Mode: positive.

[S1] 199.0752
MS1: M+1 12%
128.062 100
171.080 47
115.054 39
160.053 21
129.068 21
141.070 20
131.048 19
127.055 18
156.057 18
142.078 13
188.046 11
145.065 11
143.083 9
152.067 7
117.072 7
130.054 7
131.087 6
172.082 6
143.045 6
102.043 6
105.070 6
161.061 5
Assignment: Ion formula C13H11O2+; adduct and structure open. RT 6.2 min. Collision energy 15.
Fragment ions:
  171.080 C12H11O+ (loss of CO)
  161.061 C10H9O2+ (loss of C3H2)
  145.065 C10H9O+ (loss of C3H2O)
  141.070 C11H9+ (loss of C2H2O2)
  131.048 C9H7O+ (loss of C4H4O)
  127.055 C10H7+ (loss of C3H4O2)
  115.054 C9H7+ (loss of C4H4O2)

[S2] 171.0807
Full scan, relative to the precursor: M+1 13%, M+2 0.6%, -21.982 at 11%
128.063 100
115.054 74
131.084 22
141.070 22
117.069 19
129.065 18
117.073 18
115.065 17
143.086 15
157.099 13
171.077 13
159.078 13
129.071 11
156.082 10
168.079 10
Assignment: Ion formula C12H11O+; adduct and structure open. RT 6.9 min. Collision energy 15.
Fragment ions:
  143.086 C11H11+ (loss of CO)
  141.070 C11H9+ (loss of CH2O)
  129.071 C10H9+ (loss of C2H2O)
  117.069 C9H9+ (loss of C3H2O)
  115.054 C9H7+ (loss of C3H4O)

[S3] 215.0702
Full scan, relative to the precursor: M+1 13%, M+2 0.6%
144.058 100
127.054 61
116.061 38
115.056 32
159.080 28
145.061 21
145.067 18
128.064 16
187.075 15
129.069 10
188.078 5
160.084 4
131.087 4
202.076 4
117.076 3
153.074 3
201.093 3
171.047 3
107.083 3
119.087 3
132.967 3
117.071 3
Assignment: Tentative composition C13H11O3+. RT 6.0 min. Collision energy 15.
Fragment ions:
  187.075 C12H11O2+ (loss of CO)
  159.080 C11H11O+ (loss of C2O2)
  129.069 C10H9+ (loss of C3H2O3)
  127.054 C10H7+ (loss of C3H4O3)
  115.056 C9H7+

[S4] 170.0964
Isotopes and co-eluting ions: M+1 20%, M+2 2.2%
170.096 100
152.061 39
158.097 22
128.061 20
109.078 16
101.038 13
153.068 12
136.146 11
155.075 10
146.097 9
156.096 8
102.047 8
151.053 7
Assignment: Ion formula C12H12N+; adduct and structure open. RT 9.6 min. Collision energy 15.
Fragment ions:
  170.096 precursor
  101.038 C8H5+ (loss of C4H7N)

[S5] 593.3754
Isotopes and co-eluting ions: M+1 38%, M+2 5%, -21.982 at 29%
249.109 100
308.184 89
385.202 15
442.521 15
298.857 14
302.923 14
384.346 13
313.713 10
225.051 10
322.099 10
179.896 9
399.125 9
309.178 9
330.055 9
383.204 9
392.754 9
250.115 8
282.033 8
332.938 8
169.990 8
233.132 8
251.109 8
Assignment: Ion formula C30H54N2NaO8+; adduct and structure open. This ion alone may not settle the call. RT 5.5 min. Collision energy 15.
Fragment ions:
  384.346 C23H46NO3+
  309.178 C14H26N2NaO4+
  251.109 C17H15O2+

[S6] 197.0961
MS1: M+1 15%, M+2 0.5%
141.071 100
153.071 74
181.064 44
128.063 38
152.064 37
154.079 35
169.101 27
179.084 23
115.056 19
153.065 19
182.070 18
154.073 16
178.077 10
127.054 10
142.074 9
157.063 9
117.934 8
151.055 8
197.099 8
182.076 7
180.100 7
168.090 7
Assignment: Ion formula C14H13O+; adduct and structure open. RT 5.0 min. Collision energy 15.
Fragment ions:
  181.064 C13H9O+ (loss of CH4)
  179.084 C14H11+ (loss of H2O)
  169.101 C13H13+ (loss of CO)
  153.071 C12H9+ (loss of C2H4O)
  151.055 C12H7+ (loss of C2H6O)
  141.071 C11H9+ (loss of C3H4O)
  127.054 C10H7+ (loss of C4H6O)

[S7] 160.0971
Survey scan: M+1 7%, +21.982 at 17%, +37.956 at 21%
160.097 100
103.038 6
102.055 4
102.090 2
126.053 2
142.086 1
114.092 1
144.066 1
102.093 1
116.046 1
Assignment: Likely formula C7H13NO3 ([M+H]+, ion C7H14NO3+). RT 0.7 min. Collision energy 15.
Candidates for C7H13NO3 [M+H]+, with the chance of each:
  0.29 2-hydroxy-1-(2-methylmorpholin-4-yl)ethanone, CC1CN(C(=O)CO)CCO1
  0.10 2-hydroxy-1-[(3R)-3-methylmorpholin-4-yl]ethanone, CC1COCCN1C(=O)CO
  0.61 not listed
Fragment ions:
  160.097 precursor
  144.066 C6H10NO3+ (loss of CH4)
  142.086 C7H12NO2+ (loss of H2O)
  114.092 C6H12NO+ (loss of CH2O2)
  103.038 C4H7O3+ (loss of C3H7N)
  102.090 C5H12NO+ (loss of C2H2O2)
  102.055 C4H8NO2+ (loss of C3H6O)

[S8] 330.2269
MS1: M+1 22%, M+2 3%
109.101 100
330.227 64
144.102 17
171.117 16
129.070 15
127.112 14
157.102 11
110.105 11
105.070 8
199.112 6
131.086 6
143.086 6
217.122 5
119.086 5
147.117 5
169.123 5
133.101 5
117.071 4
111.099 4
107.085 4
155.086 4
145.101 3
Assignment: Ion formula C17H32NO5+; adduct and structure open. RT 6.1 min. Collision energy 15.
Fragment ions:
  330.227 precursor
  217.122 C14H17O2+
  199.112 C14H15O+
  171.117 C13H15+
  169.123 C10H17O2+
  157.102 C12H13+
  147.117 C11H15+
  144.102 C7H14NO2+
  143.086 C11H11+
  133.101 C10H13+
  131.086 C10H11+
  129.070 C10H9+
  127.112 C8H15O+
  119.086 C9H11+
  117.071 C9H9+
  109.101 C8H13+
  105.070 C8H9+

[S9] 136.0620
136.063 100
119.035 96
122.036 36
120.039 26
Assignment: Ion formula C5H6N5+; adduct and structure open. RT 1.4 min. Collision energy 15.
Fragment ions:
  136.063 precursor
  119.035 C5H3N4+ (loss of NH3)

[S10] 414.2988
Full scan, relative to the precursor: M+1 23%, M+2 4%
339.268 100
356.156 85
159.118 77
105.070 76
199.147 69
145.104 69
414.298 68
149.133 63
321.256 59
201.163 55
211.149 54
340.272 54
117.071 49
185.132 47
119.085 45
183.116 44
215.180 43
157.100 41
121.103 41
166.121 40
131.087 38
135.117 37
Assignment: [M+H-2H2O]+ of C26H43NO5: glycodeoxycholic acid, CC(CCC(=O)NCC(=O)O)C1CCC2C3CCC4CC(O)CCC4(C)C3CC(O)C12C, or an isomer much like it. RT 7.2 min. Collision energy 15.
Candidates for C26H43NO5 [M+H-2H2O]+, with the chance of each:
  0.45 glycodeoxycholic acid, CC(CCC(=O)NCC(=O)O)C1CCC2C3CCC4CC(O)CCC4(C)C3CC(O)C12C
  0.09 Glycoursodeoxycholic acid, CC(CCC(=O)NCC(=O)O)C1CCC2C3C(O)CC4CC(O)CCC4(C)C3CCC12C
  0.03 CC(CCC(=O)NCC(=O)O)C1CCC2C3C(O)CC4CCCCC4(C)C3CC(O)C12C (in silico)
  0.43 not listed
Fragment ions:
  414.298 precursor
  339.268 C24H35O+ (loss of C2H5NO2)
  321.256 C24H33+ (loss of C2H7NO3)
  215.180 C16H23+
  211.149 C16H19+
  201.163 C15H21+
  199.147 C15H19+
  185.132 C14H17+
  183.116 C14H15+
  159.118 C12H15+
  157.100 C12H13+
  149.133 C11H17+
  135.117 C10H15+
  131.087 C10H11+
  121.103 C9H13+
  119.085 C9H11+
  117.071 C9H9+
  105.070 C8H9+

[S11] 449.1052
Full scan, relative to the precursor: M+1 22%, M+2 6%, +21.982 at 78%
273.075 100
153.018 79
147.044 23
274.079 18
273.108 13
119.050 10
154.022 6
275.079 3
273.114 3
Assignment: Ion formula C21H21O11+; adduct and structure open. RT 4.0 min. Collision energy 15.
Fragment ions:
  273.075 C15H13O5+
  153.018 C7H5O4+
  147.044 C9H7O2+
  119.050 C8H7O+

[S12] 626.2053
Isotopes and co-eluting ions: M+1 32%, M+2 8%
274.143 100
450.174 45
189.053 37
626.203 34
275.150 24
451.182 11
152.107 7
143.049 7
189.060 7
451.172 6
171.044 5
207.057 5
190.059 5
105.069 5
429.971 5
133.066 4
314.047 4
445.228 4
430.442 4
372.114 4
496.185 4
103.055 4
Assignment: Likely formula C28H35NO15 ([M+H]+, ion C28H36NO15+). RT 3.3 min. Collision energy 15.
Fragment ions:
  626.203 precursor
  451.182 C19H31O12+
  451.172 C26H27O7+
  275.150 C13H23O6+
  274.143 C16H20NO3+
  189.053 C11H9O3+
  171.044 C11H7O2+
  152.107 C9H14NO+
  143.049 C10H7O+
  133.066 C9H9O+
  105.069 C8H9+

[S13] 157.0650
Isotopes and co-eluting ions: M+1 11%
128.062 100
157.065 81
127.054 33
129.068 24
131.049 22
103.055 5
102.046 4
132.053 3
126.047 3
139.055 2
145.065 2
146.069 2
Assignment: Ion formula C11H9O+; adduct and structure open. RT 3.6 min. Collision energy 15.
Fragment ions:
  157.065 precursor
  131.049 C9H7O+ (loss of C2H2)
  127.054 C10H7+ (loss of CH2O)
  103.055 C8H7+ (loss of C3H2O)

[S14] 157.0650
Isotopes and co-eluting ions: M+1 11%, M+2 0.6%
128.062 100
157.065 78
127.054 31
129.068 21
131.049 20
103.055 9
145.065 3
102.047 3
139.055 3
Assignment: Ion formula C11H9O+; adduct and structure open. RT 4.4 min. Collision energy 15.
Fragment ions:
  157.065 precursor
  131.049 C9H7O+ (loss of C2H2)
  127.054 C10H7+ (loss of CH2O)
  103.055 C8H7+ (loss of C3H2O)

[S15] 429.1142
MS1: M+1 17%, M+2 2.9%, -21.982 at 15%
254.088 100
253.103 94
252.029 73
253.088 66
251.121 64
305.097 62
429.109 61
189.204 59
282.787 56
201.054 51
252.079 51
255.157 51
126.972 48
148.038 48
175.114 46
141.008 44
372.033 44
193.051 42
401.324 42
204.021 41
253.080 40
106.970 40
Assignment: Unknown. RT 3.3 min. Collision energy 15.

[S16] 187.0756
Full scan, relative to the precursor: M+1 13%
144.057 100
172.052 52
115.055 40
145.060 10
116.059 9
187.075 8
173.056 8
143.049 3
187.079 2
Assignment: Ion formula C12H11O2+; adduct and structure open. RT 5.0 min. Collision energy 15.
Fragment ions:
  187.075 precursor
  115.055 C9H7+ (loss of C3H4O2)

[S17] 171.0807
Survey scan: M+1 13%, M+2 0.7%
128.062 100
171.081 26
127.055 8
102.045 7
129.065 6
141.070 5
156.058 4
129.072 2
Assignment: Ion formula C12H11O+; adduct and structure open. RT 6.1 min. Collision energy 15.
Fragment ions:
  171.081 precursor
  141.070 C11H9+ (loss of CH2O)
  127.055 C10H7+ (loss of C2H4O)

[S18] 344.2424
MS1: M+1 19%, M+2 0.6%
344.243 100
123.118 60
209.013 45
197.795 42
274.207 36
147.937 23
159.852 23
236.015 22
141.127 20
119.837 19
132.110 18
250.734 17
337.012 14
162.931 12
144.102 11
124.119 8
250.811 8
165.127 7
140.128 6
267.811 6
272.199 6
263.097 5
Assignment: No annotation. RT 6.6 min. Collision energy 15.

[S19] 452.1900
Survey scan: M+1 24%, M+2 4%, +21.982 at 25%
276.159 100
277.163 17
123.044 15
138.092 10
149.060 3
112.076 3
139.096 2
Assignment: Likely formula C22H29NO9 ([M+H]+, ion C22H30NO9+). RT 5.1 min. Collision energy 15.
Candidates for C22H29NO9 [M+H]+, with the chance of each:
  0.08 O=C(O)C1OC(Oc2cc(CCC=CC(=O)N3CCCCC3)ccc2O)C(O)C(O)C1O (in silico)
  0.03 O=C(O)C1OC(Oc2ccc(CCC=CC(=O)N3CCCCC3)cc2O)C(O)C(O)C1O (in silico)
  0.89 not listed
Fragment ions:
  276.159 C16H22NO3+
  138.092 C8H12NO+
  123.044 C7H7O2+

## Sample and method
Mass spectrometer: Waters SYNAPT G2-S
